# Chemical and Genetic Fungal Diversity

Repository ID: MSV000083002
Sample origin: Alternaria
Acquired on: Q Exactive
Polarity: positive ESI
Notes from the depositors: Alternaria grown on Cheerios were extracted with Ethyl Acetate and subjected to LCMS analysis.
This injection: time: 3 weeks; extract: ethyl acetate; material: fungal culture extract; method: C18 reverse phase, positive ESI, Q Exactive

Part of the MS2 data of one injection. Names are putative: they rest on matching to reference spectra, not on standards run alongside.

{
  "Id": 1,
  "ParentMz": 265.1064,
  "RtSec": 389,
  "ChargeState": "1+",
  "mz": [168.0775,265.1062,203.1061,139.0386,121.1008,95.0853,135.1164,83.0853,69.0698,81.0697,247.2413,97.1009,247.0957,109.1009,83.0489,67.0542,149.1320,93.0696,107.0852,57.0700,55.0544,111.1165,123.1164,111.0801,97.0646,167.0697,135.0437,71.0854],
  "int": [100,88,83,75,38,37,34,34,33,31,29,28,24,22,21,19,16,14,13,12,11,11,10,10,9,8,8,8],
  "annotation": ["C9H12O3+•","C14H17O5+ precursor","C13H15O2+ (loss of CH2O3)","C7H7O3+","","C7H11+","C10H15+","C6H11+","C5H9+","C6H9+","","C7H13+","C14H15O4+ (loss of H2O)","C8H13+","C5H7O+","C5H7+","C11H17+","C7H9+","C8H11+","C4H9+","C4H7+","","","C7H11O+","C6H9O+","C9H11O3+ (loss of C5H6O2)","C8H7O2+","C5H11+"]
}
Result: The ion is C14H17O5+. Confidence 1.00.

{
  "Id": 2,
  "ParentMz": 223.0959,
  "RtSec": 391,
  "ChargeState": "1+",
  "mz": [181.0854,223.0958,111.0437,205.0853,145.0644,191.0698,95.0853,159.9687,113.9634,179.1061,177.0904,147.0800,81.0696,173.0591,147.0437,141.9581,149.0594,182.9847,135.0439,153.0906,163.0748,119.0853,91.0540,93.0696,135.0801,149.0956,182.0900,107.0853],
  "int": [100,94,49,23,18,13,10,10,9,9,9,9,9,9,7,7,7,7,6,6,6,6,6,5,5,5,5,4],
  "annotation": ["C10H13O3+ (loss of C2H2O)","C12H15O4+ precursor","C6H7O2+","C12H13O3+ (loss of H2O)","C10H9O+ (loss of C2H6O3)","C11H11O3+ (loss of CH4O)","C7H11+","","","C11H15O2+ (loss of CO2)","C11H13O2+ (loss of CH2O2)","C10H11O+ (loss of C2H4O3)","C6H9+","C11H9O2+ (loss of CH6O2)","C9H7O2+ (loss of C3H8O2)","","C9H9O2+ (loss of C3H6O2)","","C8H7O2+ (loss of C4H8O2)","C9H13O2+ (loss of C3H2O2)","C10H11O2+ (loss of C2H4O2)","C9H11+","C7H7+","C7H9+","C9H11O+ (loss of C3H4O3)","C10H13O+ (loss of C2H2O3)","","C8H11+"]
}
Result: The ion is C12H15O4+. Confidence 1.00.

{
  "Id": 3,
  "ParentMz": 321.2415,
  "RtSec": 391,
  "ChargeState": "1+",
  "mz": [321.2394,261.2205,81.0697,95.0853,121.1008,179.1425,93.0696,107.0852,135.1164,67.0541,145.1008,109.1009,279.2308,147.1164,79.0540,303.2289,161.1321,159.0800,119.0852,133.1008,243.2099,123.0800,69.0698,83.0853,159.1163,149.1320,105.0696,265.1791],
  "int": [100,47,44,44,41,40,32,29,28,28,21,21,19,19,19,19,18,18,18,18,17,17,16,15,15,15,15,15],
  "annotation": ["C20H33O3+ precursor","C18H29O+ (loss of C2H4O2)","C6H9+","C7H11+","","C12H19O+","C7H9+","C8H11+","C10H15+","C5H7+","C11H13+","C8H13+","C18H31O2+ (loss of C2H2O)","C11H15+","C6H7+","","C12H17+","C11H11O+","C9H11+","C10H13+","C18H27+ (loss of C2H6O3)","C8H11O+","C5H9+","C6H11+","C12H15+","C11H17+","C8H9+","C16H25O3+ (loss of C4H8)"]
}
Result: Ion C20H33O3+; neutral C20H32O3, RDBE 5; structure open.

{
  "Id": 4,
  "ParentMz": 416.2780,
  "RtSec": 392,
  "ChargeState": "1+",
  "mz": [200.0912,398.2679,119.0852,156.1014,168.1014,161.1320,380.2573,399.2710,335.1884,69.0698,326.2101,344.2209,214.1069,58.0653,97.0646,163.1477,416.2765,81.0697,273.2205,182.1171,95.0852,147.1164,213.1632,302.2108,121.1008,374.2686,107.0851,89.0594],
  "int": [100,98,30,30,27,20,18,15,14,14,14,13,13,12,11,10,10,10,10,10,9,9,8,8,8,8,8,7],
  "annotation": ["C9H14NO4+","C25H36NO3+ (loss of H2O)","C9H11+","C8H14NO2+","C9H14NO2+","C12H17+","C25H34NO2+ (loss of 2 H2O)","","","C5H9+","C21H28NO2+ (loss of C4H10O2)","C21H30NO3+ (loss of C4H8O)","C10H16NO4+","","C6H9O+","C12H19+","C25H38NO4+ precursor","C6H9+","","C10H16NO2+","C7H11+","C11H15+","C16H21+","C19H28NO2+","","C23H36NO3+ (loss of C2H2O)","C8H11+",""]
}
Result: Level 3: related to the [M+H]+ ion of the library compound, CCC(C)c1c(O)c(C(=O)C2C3C(C)CC(C)CC3C=CC2C2(C)OC2C)c(O)n1C, with -CH2 (-14.0157 Da). 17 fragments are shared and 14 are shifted. Formula C25H37NO4, [M+H]+. Likely change: one CH2 fewer (demethylated form or lower homolog). The link is tentative.

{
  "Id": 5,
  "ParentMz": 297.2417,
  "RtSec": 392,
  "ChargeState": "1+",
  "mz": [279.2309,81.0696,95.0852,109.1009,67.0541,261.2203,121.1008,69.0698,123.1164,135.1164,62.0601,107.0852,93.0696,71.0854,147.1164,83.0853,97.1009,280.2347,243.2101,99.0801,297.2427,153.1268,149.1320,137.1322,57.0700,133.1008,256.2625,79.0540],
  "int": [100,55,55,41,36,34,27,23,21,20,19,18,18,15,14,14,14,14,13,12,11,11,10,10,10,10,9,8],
  "annotation": ["C18H31O2+ (loss of H2O)","C6H9+","C7H11+","C8H13+","C5H7+","C18H29O+ (loss of 2 H2O)","","C5H9+","C9H15+","C10H15+","","C8H11+","C7H9+","C5H11+","C11H15+","C6H11+","C7H13+","","C18H27+ (loss of 3 H2O)","C6H11O+","C18H33O3+ precursor","C10H17O+","C11H17+","C10H17+","C4H9+","C10H13+","","C6H7+"]
}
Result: The ion is C18H33O3+. Confidence 1.00.

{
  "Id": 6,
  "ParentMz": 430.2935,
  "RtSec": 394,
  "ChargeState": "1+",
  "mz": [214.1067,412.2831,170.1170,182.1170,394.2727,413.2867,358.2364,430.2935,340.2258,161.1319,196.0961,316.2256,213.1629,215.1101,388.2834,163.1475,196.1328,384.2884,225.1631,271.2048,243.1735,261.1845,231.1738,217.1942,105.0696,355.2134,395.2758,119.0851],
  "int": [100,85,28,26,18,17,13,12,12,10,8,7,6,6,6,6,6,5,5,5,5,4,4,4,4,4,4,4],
  "annotation": ["C10H16NO4+","C26H38NO3+ (loss of H2O)","C9H16NO2+ from *c1c(O)c(C(C)CC)n(C)c1O","C10H16NO2+","C26H36NO2+ (loss of 2 H2O)","","C22H32NO3+ from *C1C=CC2CC(C)CC(C)C2C1C(=O)c1c(O)c(C(C)CC)n(C)c1O","C26H40NO4+ precursor","C22H30NO2+ (loss of C4H10O2)","C12H17+","C10H14NO3+ from *C(=O)c1c(O)c(C(C)CC)n(C)c1O","C20H30NO2+","C16H21+","","C24H38NO3+ (loss of C2H2O)","C12H19+","C11H18NO2+","C25H38NO2+ (loss of CH2O2)","C17H21+","","C17H23O+","C17H25O2+ from *C(=O)C1C2C(C)CC(C)CC2C=CC1C1(C)OC1C","C16H23O+","C16H25+","C8H9+","","","C9H11+"]
}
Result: [M+H]+ of C26H39NO4; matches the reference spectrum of CCC(C)c1c(O)c(C(=O)C2C3C(C)CC(C)CC3C=CC2C2(C)OC2C)c(O)n1C.

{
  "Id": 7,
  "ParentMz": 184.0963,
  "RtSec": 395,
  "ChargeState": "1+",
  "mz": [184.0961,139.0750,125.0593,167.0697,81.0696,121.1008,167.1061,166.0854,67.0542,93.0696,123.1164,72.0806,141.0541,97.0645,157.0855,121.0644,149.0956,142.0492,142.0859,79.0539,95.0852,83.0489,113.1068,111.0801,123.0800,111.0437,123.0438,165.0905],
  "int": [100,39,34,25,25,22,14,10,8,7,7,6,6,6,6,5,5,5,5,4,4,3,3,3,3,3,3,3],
  "annotation": ["C9H14NO3+ precursor","C8H11O2+ (loss of CH3NO)","C7H9O2+ (loss of C2H5NO)","C9H11O3+ (loss of NH3)","C6H9+","","","C9H12NO2+ (loss of H2O)","C5H7+","C7H9+ (loss of C2H5NO3)","","C4H10N+","C7H9O3+ (loss of C2H5N)","C6H9O+ (loss of C3H5NO2)","C8H13O3+ (loss of HCN)","C8H9O+ (loss of CH5NO2)","","C6H8NO3+ (loss of C3H6)","C7H12NO2+ (loss of C2H2O)","C6H7+","C7H11+ (loss of C2H3NO3)","C5H7O+","","C7H11O+ (loss of C2H3NO2)","C8H11O+ (loss of CH3NO2)","C6H7O2+ (loss of C3H7NO)","C7H7O2+ (loss of C2H7NO)",""]
}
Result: Ion C9H14NO3+, likely [M+H]+ of C9H13NO3; structure open. Confidence 0.93.
Candidates for C9H13NO3 [M+H]+, with the chance of each: 3-Aipta, CC(=O)C1=C(O)C(C(C)C)NC1=O 0.20 | none of these 0.80

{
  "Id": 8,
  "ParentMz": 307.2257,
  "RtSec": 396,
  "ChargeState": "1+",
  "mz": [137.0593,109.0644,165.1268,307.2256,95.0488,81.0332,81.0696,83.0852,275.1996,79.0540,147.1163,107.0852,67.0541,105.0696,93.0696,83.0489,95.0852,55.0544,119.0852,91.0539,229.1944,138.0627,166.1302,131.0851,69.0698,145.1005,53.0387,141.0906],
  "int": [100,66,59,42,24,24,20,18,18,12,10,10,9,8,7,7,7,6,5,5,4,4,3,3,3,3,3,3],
  "annotation": ["C8H9O2+","C7H9O+","C11H17O+","C19H31O3+ precursor","C6H7O+","C5H5O+","C6H9+","C6H11+","C18H27O2+ (loss of CH4O)","C6H7+","C11H15+","C8H11+","C5H7+","C8H9+","C7H9+","C5H7O+","C7H11+","C4H7+","C9H11+","C7H7+","","","","","","","",""]
}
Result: The ion is C19H31O3+. Confidence 1.00.

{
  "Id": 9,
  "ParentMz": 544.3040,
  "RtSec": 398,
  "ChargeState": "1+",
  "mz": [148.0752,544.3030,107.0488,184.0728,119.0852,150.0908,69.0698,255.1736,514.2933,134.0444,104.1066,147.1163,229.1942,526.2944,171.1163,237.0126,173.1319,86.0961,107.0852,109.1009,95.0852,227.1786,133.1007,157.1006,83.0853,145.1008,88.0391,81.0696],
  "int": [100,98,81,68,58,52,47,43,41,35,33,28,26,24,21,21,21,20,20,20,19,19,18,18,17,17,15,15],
  "annotation": ["C9H10NO+","C34H42NO5+ precursor","C7H7O+","C9H12O4+•","C9H11+","C9H12NO+","C5H9+","C18H23O+","C33H40NO4+ (loss of CH2O)","C4H8NO4+","C5H14NO+","C11H15+","C17H25+","C34H40NO4+ (loss of H2O)","C13H15+","","C13H17+","C5H12N+","C8H11+","C8H13+","C7H11+","C17H23+","C10H13+","C12H13+","C6H11+","C11H13+","C3H6NO2+","C6H9+"]
}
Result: The ion is best explained as C34H42NO5+.

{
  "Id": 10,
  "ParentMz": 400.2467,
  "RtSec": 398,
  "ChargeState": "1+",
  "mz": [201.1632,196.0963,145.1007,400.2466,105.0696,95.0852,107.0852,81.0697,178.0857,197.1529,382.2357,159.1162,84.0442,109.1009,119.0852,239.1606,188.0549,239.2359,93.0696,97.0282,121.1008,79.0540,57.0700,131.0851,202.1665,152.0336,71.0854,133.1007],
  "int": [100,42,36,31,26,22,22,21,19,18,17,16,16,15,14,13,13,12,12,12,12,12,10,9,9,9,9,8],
  "annotation": ["C15H21+","C10H14NO3+","C11H13+","C24H34NO4+ precursor","C8H9+","C7H11+","C8H11+","C6H9+","C10H12NO2+","","C24H32NO3+ (loss of H2O)","C12H15+","C4H6NO+","C8H13+","C9H11+","","","","C7H9+","","","C6H7+","","C10H11+","","C7H6NO3+","","C10H13+"]
}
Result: Formula C24H33NO4, ion [M+H]+. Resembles Altersetin (CC=CC=CC1C=CC2CC(C)CCC2C1(C)C(O)=C1C(=O)C(C(C)O)N=C1O) but not peak for peak; possibly an isomer. Could also be CC=CC=CC1C=CC2CC(C)CCC2C1(C)C(=O)c1c(O)[nH]c(C(C)O)c1O. Belongs to Organoheterocyclic compounds > Pyrrolines.

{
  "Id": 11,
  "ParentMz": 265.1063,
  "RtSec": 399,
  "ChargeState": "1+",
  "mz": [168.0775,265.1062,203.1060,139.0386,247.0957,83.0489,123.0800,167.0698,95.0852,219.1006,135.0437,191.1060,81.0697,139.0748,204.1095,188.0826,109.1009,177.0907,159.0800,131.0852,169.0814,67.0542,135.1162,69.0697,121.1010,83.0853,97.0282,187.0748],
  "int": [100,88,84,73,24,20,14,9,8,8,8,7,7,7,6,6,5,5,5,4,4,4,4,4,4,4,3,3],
  "annotation": ["C9H12O3+•","C14H17O5+ precursor","C13H15O2+ (loss of CH2O3)","C7H7O3+","C14H15O4+ (loss of H2O)","C5H7O+","C8H11O+","C9H11O3+ (loss of C5H6O2)","C7H11+","C13H15O3+ (loss of CH2O2)","C8H7O2+","C12H15O2+ (loss of C2H2O3)","C6H9+","C8H11O2+","","","C8H13+","C11H13O2+ (loss of C3H4O3)","C11H11O+","C10H11+","","C5H7+","","","","","",""]
}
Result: The ion is C14H17O5+. Confidence 1.00.

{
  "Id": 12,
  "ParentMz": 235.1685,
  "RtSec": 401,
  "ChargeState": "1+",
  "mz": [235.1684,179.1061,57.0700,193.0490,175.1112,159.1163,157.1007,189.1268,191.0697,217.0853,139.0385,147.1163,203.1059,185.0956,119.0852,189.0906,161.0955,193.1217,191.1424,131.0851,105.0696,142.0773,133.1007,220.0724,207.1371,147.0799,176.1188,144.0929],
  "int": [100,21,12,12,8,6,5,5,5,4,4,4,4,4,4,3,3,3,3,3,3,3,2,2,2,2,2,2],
  "annotation": ["C15H23O2+ precursor","C11H15O2+ (loss of C4H8)","C4H9+","","C12H15O+ (loss of C3H8O)","C12H15+ (loss of C3H8O2)","C12H13+ (loss of C3H10O2)","C13H17O+ (loss of C2H6O)","","","","C11H15+ (loss of C4H8O2)","","","C9H11+","","C11H13O+ (loss of C4H10O)","C12H17O2+ (loss of C3H6)","C13H19O+ (loss of C2H4O)","C10H11+","C8H9+","","C10H13+","","C13H19O2+ (loss of C2H4)","C10H11O+ (loss of C5H12O)","",""]
}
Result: The ion is C15H23O2+. Confidence 0.99.

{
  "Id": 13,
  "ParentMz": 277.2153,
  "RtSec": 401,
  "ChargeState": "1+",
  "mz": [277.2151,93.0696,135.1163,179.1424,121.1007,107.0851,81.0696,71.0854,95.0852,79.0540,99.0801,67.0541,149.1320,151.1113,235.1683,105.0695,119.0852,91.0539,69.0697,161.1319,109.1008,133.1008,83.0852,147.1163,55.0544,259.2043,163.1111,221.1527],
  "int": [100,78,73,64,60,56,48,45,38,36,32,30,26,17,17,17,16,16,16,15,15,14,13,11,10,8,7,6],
  "annotation": ["C18H29O2+ precursor","C7H9+","C10H15+","C12H19O+ (loss of C6H10O)","","C8H11+","C6H9+","C5H11+","C7H11+","C6H7+","C6H11O+","C5H7+","C11H17+","C10H15O+","C15H23O2+ (loss of C3H6)","C8H9+","C9H11+","C7H7+","C5H9+","C12H17+","C8H13+","C10H13+","C6H11+","C11H15+","C4H7+","C18H27O+ (loss of H2O)","C11H15O+","C14H21O2+ (loss of C4H8)"]
}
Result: The ion is C18H29O2+. May be an in-source fragment. Confidence 1.00.

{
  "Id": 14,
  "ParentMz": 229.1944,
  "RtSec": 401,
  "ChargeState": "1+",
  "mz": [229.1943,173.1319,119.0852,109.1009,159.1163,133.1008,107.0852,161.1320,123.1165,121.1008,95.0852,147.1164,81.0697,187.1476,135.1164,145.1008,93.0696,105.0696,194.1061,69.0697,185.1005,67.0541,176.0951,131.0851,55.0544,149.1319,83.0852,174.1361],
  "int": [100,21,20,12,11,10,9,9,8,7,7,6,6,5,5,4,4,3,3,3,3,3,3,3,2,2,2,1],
  "annotation": ["C17H25+ precursor","C13H17+ (loss of C4H8)","C9H11+","C8H13+","C12H15+ (loss of C5H10)","C10H13+ (loss of C7H12)","C8H11+","C12H17+ (loss of C5H8)","C9H15+","","C7H11+","C11H15+ (loss of C6H10)","C6H9+","C14H19+ (loss of C3H6)","C10H15+ (loss of C7H10)","C11H13+ (loss of C6H12)","C7H9+","C8H9+","","C5H9+","","C5H7+","","C10H11+ (loss of C7H14)","C4H7+","C11H17+ (loss of C6H8)","C6H11+",""]
}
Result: The ion is C17H25+. May be an in-source fragment. Confidence 0.99.

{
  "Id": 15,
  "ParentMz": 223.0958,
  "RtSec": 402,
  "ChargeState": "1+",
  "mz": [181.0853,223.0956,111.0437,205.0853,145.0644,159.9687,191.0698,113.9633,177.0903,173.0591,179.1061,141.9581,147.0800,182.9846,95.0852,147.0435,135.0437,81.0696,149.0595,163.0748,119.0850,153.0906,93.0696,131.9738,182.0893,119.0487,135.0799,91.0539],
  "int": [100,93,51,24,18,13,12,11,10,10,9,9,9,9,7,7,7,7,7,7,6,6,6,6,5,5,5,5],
  "annotation": ["C10H13O3+ (loss of C2H2O)","C12H15O4+ precursor","C6H7O2+","C12H13O3+ (loss of H2O)","C10H9O+ (loss of C2H6O3)","","C11H11O3+ (loss of CH4O)","","C11H13O2+ (loss of CH2O2)","C11H9O2+ (loss of CH6O2)","C11H15O2+ (loss of CO2)","","C10H11O+ (loss of C2H4O3)","","C7H11+","C9H7O2+ (loss of C3H8O2)","C8H7O2+ (loss of C4H8O2)","C6H9+","C9H9O2+ (loss of C3H6O2)","C10H11O2+ (loss of C2H4O2)","C9H11+","C9H13O2+ (loss of C3H2O2)","C7H9+","","","C8H7O+","C9H11O+ (loss of C3H4O3)","C7H7+"]
}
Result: The ion is C12H15O4+. Confidence 1.00.

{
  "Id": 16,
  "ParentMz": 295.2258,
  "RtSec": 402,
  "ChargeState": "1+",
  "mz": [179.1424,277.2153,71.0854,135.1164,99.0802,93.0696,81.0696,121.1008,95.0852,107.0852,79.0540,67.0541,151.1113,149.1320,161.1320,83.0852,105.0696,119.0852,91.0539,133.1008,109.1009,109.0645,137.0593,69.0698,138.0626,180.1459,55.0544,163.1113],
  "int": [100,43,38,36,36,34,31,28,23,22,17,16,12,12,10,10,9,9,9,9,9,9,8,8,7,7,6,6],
  "annotation": ["C12H19O+","C18H29O2+ (loss of H2O)","C5H11+","C10H15+","C6H11O+","C7H9+","C6H9+","","C7H11+","C8H11+","C6H7+","C5H7+","C10H15O+","C11H17+","C12H17+","C6H11+","C8H9+","C9H11+","C7H7+","C10H13+","C8H13+","C7H9O+","","C5H9+","","","C4H7+","C11H15O+"]
}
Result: [M+H]+ of FA 18:3;O, C18H30O3; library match, given at the level the spectrum supports. Compound class: fatty acid.

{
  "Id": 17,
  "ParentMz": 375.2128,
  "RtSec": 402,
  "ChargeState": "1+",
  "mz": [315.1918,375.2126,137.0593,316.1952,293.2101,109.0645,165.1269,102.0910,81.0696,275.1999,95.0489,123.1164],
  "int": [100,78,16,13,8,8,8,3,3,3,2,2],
  "annotation": ["C18H28NaO3+ (loss of C2H4O2)","C20H32NaO5+ precursor","C8H9O2+","","C18H29O3+ (loss of C2H3NaO2)","C7H9O+","C11H17O+","","","","",""]
}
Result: Ion C20H32NaO5+, likely [M+Na]+ of C20H32O5; structure open. Confidence 0.96.
Candidates for C20H32O5 [M+Na]+, with the chance of each: CC(=O)OC1C(O)C2C(C)(C)CCCC2(C)C2C(=O)CC(C)OC12C 0.10 | 4-O-acetyl hygrophorone C12, CCCCCCCCCCCCC(=O)C1(O)C(=O)C=CC1OC(C)=O 0.05 | none of these 0.85

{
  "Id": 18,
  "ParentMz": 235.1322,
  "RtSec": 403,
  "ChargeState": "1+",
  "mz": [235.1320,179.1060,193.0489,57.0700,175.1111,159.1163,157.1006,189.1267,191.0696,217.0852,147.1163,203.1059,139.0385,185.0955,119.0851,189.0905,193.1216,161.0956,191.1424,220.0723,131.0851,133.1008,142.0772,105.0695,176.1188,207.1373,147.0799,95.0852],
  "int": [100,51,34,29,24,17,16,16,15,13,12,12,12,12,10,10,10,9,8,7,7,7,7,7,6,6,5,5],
  "annotation": ["C14H19O3+ precursor","C11H15O2+ (loss of C3H4O)","","C4H9+","C12H15O+ (loss of C2H4O2)","C12H15+ (loss of C2H4O3)","C12H13+ (loss of C2H6O3)","C13H17O+ (loss of CH2O2)","C11H11O3+ (loss of C3H8)","","C11H15+ (loss of C3H4O3)","C13H15O2+ (loss of CH4O)","C7H7O3+ (loss of C7H12)","C13H13O+ (loss of CH6O2)","C9H11+","C12H13O2+ (loss of C2H6O)","C12H17O2+ (loss of C2H2O)","C11H13O+ (loss of C3H6O2)","C13H19O+ (loss of CO2)","","C10H11+","C10H13+","C11H10+•","C8H9+","C12H16O+•","C13H19O2+ (loss of CO)","C10H11O+ (loss of C4H8O2)","C7H11+"]
}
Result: The ion is C14H19O3+. Confidence 1.00.

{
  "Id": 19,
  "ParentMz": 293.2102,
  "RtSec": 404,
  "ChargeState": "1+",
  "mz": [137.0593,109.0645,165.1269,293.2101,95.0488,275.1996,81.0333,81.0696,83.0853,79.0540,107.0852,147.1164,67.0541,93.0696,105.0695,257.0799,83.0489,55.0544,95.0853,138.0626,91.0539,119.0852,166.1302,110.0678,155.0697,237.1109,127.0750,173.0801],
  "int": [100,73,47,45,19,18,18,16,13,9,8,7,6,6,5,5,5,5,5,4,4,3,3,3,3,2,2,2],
  "annotation": ["C8H9O2+","C7H9O+","C11H17O+","C18H29O3+ precursor","C6H7O+","C18H27O2+ (loss of H2O)","C5H5O+","C6H9+","C6H11+","C6H7+","C8H11+","C11H15+","C5H7+","C7H9+","C8H9+","","C5H7O+","C4H7+","C7H11+","","","","","","","","",""]
}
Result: The ion is C18H29O3+. Confidence 0.99.

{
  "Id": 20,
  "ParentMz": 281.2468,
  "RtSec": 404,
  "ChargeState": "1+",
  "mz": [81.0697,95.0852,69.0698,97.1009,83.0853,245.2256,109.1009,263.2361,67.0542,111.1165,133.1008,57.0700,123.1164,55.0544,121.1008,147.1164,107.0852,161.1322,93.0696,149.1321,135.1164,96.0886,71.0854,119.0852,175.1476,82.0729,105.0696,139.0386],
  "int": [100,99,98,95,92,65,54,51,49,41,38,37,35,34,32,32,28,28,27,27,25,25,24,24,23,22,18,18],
  "annotation": ["C6H9+","C7H11+","C5H9+","C7H13+","C6H11+","C18H29+ (loss of 2 H2O)","C8H13+","C18H31O+ (loss of H2O)","C5H7+","C8H15+","C10H13+","C4H9+","C9H15+","C4H7+","","C11H15+","C8H11+","","C7H9+","C11H17+","C10H15+","","C5H11+","C9H11+","","","C8H9+",""]
}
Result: The ion is C18H33O2+. Likely class: Fatty Acyls. Confidence 1.00.

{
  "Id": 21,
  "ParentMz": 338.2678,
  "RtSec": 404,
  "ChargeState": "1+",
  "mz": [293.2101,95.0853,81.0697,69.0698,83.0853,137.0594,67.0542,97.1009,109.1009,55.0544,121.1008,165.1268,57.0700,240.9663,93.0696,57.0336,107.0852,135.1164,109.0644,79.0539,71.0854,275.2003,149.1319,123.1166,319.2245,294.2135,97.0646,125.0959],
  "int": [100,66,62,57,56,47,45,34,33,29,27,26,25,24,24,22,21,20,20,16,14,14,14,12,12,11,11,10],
  "annotation": ["","C7H11+","C6H9+","C5H9+","C6H11+","C8H9O2+","C5H7+","C7H13+","C8H13+","C4H7+","","","C4H9+","","C7H9+","C3H5O+","C8H11+","C10H15+","C7H9O+","C6H7+","C5H11+","","C11H17+","C9H15+","","","C6H9O+",""]
}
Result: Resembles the [M+NH4]+ spectrum of 14-deoxyandrographolide (C=C1CCC2C(C)(CO)C(O)CCC2(C)C1CCC1=CCOC1=O, m/z 352.2482); the precursor differs by +H2 -O. (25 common, 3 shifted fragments) Likely C20H32O3, observed as [M+NH4]+. The formula is firmer than the structure.

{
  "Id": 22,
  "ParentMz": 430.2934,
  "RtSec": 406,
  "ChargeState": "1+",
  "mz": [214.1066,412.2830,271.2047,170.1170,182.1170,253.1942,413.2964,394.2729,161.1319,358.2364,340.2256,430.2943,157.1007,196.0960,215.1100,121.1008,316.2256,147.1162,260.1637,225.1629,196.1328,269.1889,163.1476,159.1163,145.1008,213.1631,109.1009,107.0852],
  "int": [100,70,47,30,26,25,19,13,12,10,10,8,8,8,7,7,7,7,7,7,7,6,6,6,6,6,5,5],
  "annotation": ["C10H16NO4+","C26H38NO3+ (loss of H2O)","","C9H16NO2+","C10H16NO2+","","","C26H36NO2+ (loss of 2 H2O)","C12H17+","C22H32NO3+ (loss of C4H8O)","C22H30NO2+ (loss of C4H10O2)","C26H40NO4+ precursor","","C10H14NO3+","","","C20H30NO2+","C11H15+","","C17H21+","C11H18NO2+","","C12H19+","C12H15+","C11H13+","C16H21+","C8H13+","C8H11+"]
}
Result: C26H39NO4, [M+H]+: CCC(C)c1c(O)c(C(=O)C2C3C(C)CC(C)CC3C=CC2C2(C)OC2C)c(O)n1C or an isomer (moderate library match).
